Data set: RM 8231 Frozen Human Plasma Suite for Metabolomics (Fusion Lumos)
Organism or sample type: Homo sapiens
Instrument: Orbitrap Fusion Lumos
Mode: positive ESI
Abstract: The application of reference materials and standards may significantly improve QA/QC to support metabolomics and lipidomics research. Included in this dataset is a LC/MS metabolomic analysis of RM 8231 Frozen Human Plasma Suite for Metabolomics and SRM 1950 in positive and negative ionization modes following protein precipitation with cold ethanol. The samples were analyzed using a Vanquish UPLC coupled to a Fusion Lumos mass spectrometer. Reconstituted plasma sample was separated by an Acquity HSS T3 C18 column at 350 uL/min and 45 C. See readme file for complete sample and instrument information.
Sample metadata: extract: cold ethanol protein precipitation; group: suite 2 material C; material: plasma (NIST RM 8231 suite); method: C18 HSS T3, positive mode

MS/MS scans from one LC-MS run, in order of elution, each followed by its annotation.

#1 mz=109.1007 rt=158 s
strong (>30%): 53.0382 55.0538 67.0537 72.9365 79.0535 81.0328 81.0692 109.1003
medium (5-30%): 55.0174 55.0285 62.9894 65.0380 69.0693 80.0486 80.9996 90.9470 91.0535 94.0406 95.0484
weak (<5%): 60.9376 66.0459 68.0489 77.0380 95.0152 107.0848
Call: Composition C8H13+; not identified further. Possibly formed in the source.

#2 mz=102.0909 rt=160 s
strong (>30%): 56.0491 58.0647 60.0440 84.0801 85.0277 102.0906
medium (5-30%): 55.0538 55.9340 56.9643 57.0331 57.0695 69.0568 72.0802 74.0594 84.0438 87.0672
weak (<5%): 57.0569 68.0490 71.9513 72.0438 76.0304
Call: Composition C5H12NO+; not identified further. Possibly formed in the source.

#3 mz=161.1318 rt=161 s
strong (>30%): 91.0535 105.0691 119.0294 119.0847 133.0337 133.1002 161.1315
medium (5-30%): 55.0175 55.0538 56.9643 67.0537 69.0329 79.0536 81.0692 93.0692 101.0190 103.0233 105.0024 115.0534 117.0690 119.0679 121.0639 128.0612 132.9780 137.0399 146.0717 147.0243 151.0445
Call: Fragments: 133.1002 C10H13+, 119.0847 C9H11+, 105.0691 C8H9+, 91.0535 C7H7+, 81.0692 C6H9+, 79.0536 C6H7+. Composition C12H17+; not identified further.

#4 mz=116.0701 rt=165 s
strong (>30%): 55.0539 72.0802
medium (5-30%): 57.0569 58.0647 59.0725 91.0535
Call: Composition C5H10NO2+; not identified further.

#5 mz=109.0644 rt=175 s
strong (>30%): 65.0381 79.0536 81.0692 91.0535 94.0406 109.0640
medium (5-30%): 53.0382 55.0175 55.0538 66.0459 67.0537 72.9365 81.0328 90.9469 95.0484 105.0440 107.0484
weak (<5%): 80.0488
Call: Main product ions: 91.0535 C7H7+, 81.0692 C6H9+, 65.0381 C5H5+. Likely formula C7H8O ([M+H]+, ion C7H9O+).

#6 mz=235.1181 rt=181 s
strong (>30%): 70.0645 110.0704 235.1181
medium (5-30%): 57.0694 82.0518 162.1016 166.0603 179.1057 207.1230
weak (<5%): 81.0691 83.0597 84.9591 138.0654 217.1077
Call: Putatively Cyclo(his-pro) (C11H14N4O2, [M+H]+): O=C1NC(Cc2cnc[nH]2)C(=O)N2CCCC12

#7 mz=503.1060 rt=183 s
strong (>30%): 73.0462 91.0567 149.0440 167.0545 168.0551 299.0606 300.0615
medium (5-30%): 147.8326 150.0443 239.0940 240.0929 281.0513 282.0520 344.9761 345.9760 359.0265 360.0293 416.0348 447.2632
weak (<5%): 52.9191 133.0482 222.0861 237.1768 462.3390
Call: No confident match or formula.

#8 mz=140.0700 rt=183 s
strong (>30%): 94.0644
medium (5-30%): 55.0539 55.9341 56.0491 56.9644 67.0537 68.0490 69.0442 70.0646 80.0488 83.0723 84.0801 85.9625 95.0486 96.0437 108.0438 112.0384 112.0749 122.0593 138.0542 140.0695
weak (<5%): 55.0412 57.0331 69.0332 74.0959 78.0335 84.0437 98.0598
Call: Peaks explained: 122.0593 C7H8NO+, 94.0644 C6H8N+. Composition C7H10NO2+; not identified further.
Candidates, with the chance of each: deferiprone, Cc1c(O)c(=O)ccn1C as [M+H]+ 7%; 5-(hydroxymethyl)-1-methylpyrrole-2-carbaldehyde, Cn1c(C=O)ccc1CO as [M+H]+ 6%; 1,4-dimethylpyridin-1-ium-2,3-diol, Cc1cc[n+](C)c(O)c1O as [M+H]+ 3%; not listed 84%
